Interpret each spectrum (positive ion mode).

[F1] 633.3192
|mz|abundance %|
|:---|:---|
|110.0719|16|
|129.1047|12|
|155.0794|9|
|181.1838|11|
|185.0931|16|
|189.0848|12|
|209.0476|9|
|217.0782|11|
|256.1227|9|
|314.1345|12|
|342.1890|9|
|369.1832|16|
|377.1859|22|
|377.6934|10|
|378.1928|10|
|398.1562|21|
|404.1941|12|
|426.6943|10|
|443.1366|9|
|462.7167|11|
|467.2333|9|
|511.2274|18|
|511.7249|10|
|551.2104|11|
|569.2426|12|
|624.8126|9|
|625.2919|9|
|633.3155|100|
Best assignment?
No annotation. It comes off at 4.0 min.

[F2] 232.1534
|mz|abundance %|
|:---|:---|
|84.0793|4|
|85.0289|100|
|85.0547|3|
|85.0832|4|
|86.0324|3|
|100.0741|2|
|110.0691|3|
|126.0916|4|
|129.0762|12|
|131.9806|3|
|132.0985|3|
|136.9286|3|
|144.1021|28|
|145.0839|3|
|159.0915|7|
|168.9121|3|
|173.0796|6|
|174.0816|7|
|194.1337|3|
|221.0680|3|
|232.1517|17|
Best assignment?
Fragments are those of a acylcarnitine. Mass fits CAR 4:0, C11H21NO4, as [M+H]+. It comes off at 0.5 min.
Peaks: 232.1517: C11H22NO4+ (precursor) | 173.0796: C8H13O4+ (loss of C3H9N) | 144.1021: C7H14NO2+ (loss of C4H8O2) | 85.0289: C4H5O2+ (loss of C7H17NO2)

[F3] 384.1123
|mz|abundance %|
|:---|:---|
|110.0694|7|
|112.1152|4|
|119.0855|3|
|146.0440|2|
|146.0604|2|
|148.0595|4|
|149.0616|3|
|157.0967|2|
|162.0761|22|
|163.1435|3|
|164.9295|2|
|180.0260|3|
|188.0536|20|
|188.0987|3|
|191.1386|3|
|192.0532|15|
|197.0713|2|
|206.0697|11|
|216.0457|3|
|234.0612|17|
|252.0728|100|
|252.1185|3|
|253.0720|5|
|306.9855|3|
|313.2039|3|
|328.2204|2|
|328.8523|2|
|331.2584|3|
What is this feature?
C14H17N5O8, [M+H]+: S-N6-succinyladenosine or an isomer (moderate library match). O=C(O)CC(Nc1ncnc2c1ncn2C1OC(CO)C(O)C1O)C(=O)O. It comes off at 0.6 min.
Peaks: 253.0720: C13H9N4O2+ (loss of CH9NO6) | 252.0728: C9H10N5O4+ (loss of C5H8O4) | 216.0457: C3H10N3O8+ (loss of C11H8N2) | 206.0697: C13H8N3+ (loss of CH10N2O8) | 192.0532: C9H8N2O3+• | 148.0595: C5H10NO4+

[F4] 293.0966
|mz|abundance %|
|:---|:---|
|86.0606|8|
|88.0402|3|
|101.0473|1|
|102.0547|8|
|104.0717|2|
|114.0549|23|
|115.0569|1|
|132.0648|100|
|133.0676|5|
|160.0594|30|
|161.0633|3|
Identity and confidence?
C10H16N2O8, seen as [M+H]+. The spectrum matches EDTA, C(=O)(O)CN(CCN(CC(=O)O)CC(=O)O)CC(=O)O (MSI level 2). It comes off at 0.3 min.
Peaks: 160.0594: C6H10NO4+ (piece *CCN(CC(=O)O)CC(=O)O) | 132.0648: C5H10NO3+ (loss of C5H7NO5) | 114.0549: C5H8NO2+ (loss of C5H9NO6) | 102.0547: C4H8NO2+ (loss of C6H9NO6) | 86.0606: C4H8NO+

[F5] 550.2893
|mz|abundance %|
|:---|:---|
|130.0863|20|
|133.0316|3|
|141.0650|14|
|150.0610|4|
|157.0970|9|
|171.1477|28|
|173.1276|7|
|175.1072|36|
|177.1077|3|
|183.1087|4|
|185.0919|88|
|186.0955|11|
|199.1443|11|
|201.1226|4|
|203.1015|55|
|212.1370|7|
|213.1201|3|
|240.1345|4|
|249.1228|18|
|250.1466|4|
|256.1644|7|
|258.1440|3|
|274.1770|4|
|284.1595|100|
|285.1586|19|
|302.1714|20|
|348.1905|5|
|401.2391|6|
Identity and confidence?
The ion is C23H44N5O8S+. Confidence 0.98. It comes off at 2.8 min.
Peaks: 284.1595: C13H22N3O4+ | 256.1644: C12H22N3O3+ | 249.1228: C13H17N2O3+ | 203.1015: C8H15N2O4+ | 201.1226: C9H17N2O3+ | 199.1443: C10H19N2O2+ | 185.0919: C8H13N2O3+ | 175.1072: C7H15N2O3+ | 173.1276: C8H17N2O2+ | 171.1477: C9H19N2O+ | 157.0970: C7H13N2O2+ | 141.0650: C6H9N2O2+ | 130.0863: C6H12NO2+

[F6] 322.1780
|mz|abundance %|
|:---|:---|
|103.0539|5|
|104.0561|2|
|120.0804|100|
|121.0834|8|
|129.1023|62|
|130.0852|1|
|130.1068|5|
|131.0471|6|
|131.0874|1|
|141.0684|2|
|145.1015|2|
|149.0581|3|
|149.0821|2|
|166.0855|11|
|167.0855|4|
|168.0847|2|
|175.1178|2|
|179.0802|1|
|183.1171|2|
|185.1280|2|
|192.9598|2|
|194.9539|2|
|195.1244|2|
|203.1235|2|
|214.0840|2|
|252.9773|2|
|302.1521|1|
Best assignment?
C16H24N3O4+; most likely C16H23N3O4 as [M+H]+. No structure assigned. Confidence 0.97. It comes off at 2.7 min.
Peaks: 166.0855: C9H12NO2+ (loss of C7H12N2O2) | 129.1023: C6H13N2O+ (loss of C10H11NO3) | 120.0804: C8H10N+ | 103.0539: C8H7+

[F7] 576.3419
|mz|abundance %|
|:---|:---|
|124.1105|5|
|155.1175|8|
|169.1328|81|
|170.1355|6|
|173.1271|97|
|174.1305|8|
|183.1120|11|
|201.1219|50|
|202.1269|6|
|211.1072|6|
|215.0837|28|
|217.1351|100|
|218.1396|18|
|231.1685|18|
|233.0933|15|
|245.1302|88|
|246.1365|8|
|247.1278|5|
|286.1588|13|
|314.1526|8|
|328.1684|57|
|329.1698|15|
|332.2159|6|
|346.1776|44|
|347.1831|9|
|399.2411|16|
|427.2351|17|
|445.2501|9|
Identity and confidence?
C26H50N5O7S+; most likely C26H49N5O7S as [M+H]+. No structure assigned. Likely class: Carboxylic acids and derivatives. Confidence 0.99. It comes off at 3.6 min.
Peaks: 445.2501: C25H37N2O3S+ (loss of CH13N3O4) | 427.2351: C20H35N4O4S+ (loss of C6H15NO3) | 346.1776: C15H28N3O4S+ | 332.2159: C15H30N3O5+ | 328.1684: C15H26N3O3S+ | 247.1278: C10H19N2O5+ | 231.1685: C11H23N2O3+ | 217.1351: C10H21N2OS+ | 211.1072: C10H15N2O3+ | 201.1219: C9H17N2O3+ | 183.1120: C9H15N2O2+ | 173.1271: C8H17N2O2+ | 169.1328: C9H17N2O+ | 155.1175: C8H15N2O+

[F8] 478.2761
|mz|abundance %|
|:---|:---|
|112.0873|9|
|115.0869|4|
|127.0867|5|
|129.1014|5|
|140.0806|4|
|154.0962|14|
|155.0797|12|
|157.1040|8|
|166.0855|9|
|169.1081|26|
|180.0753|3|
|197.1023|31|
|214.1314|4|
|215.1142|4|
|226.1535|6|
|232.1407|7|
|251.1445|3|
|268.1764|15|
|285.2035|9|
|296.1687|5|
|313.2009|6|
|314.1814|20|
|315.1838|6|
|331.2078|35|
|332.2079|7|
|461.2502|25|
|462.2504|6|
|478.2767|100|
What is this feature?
C22H36N7O5+; most likely C22H35N7O5 as [M+H]+. No structure assigned. Confidence 0.95. It comes off at 2.5 min.
Candidates for C22H35N7O5 [M+H]+, with the chance of each: CC(C)C(NC(=O)CNC(=O)C(N)CCCNC(=N)N)C(=O)NC(Cc1ccccc1)C(=O)O (in silico), p=0.17 | other, p=0.83
Peaks: 478.2767: C22H36N7O5+ (precursor) | 461.2502: C22H33N6O5+ (loss of NH3) | 332.2079: C17H26N5O2+ (loss of C5H10N2O3) | 331.2078: C13H27N6O4+ (loss of C9H9NO) | 314.1814: C13H24N5O4+ (loss of C9H12N2O) | 268.1764: C12H22N5O2+ | 251.1445: C7H19N6O4+ | 226.1535: C11H20N3O2+ | 197.1023: C8H13N4O2+ | 180.0753: C8H10N3O2+ | 169.1081: C7H13N4O+ | 166.0855: C9H12NO2+ | 155.0797: C5H9N5O+• | 154.0962: C7H12N3O+ | 140.0806: C6H10N3O+ | 129.1014: C6H13N2O+ | 127.0867: C6H11N2O+ | 115.0869: C5H11N2O+ | 112.0873: C5H10N3+

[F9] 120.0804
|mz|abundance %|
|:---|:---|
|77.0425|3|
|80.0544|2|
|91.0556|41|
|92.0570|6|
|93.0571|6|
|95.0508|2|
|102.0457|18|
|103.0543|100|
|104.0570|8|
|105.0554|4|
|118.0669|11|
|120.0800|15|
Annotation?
The ion is C8H10N+. Confidence 1.00. It comes off at 0.5 min.
Peaks: 120.0800: C8H10N+ (precursor) | 103.0543: C8H7+ (loss of NH3) | 102.0457: C8H6+•

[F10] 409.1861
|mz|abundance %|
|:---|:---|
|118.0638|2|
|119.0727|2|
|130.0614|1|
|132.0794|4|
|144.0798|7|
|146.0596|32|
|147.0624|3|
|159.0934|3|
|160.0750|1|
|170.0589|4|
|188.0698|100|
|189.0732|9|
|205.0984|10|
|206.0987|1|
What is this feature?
The ion is C22H25N4O4+. Confidence 0.99. It comes off at 0.8 min.
Candidates for C11H12N2O2 [2M+H]+, with the chance of each: Tryptophan, NC(Cc1c[nH]c2ccccc12)C(=O)O, p=0.30 | other, p=0.70
Peaks: 188.0698: C11H10NO2+ | 170.0589: C11H8NO+ | 146.0596: C9H8NO+ | 144.0798: C10H10N+

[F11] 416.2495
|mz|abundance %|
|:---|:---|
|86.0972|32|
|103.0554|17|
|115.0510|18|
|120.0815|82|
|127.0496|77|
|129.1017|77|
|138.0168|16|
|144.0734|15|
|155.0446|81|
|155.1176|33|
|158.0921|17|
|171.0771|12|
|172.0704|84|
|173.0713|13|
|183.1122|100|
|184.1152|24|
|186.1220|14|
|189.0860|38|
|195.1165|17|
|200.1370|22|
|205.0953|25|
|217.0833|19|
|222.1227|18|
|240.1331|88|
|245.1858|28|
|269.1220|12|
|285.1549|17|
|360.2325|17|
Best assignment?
C18H34N5O6+; most likely C18H33N5O6 as [M+H]+. No structure assigned. Confidence 0.94. It comes off at 3.0 min.
Peaks: 285.1549: C12H21N4O4+ (loss of C6H13NO2) | 269.1220: C11H17N4O4+ (loss of C7H17NO2) | 245.1858: C12H25N2O3+ (loss of C6H9N3O3) | 240.1331: C11H18N3O3+ (loss of C7H16N2O3) | 222.1227: C11H16N3O2+ (loss of C7H18N2O4) | 217.0833: C11H11N3O2+• | 195.1165: C15H15+ | 189.0860: C7H13N2O4+ | 186.1220: C8H16N3O2+ | 183.1122: C9H15N2O2+ | 172.0704: C6H10N3O3+ | 158.0921: C6H12N3O2+ | 155.1176: C8H15N2O+ | 155.0446: C6H7N2O3+ | 138.0168: C4H2N4O2+• | 129.1017: C6H13N2O+ | 127.0496: C5H7N2O2+

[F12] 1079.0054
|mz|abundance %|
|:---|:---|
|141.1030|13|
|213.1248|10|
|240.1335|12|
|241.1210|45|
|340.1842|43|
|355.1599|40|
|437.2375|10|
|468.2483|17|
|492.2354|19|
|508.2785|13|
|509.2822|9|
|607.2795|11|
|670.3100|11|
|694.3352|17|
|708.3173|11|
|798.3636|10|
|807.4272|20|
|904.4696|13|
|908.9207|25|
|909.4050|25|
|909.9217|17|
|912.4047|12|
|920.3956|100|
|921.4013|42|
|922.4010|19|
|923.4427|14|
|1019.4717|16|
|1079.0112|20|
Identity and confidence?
Unassigned. It comes off at 3.4 min.

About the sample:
Organism or sample type: Mus musculus
Mass spectrometer: impact
Extract: methanol-water (1:1)
Material: caecum tissue
Method: C18 RP-UHPLC, Bruker Maxis Impact, positive ESI
Health: colorectal cancer
Dataset: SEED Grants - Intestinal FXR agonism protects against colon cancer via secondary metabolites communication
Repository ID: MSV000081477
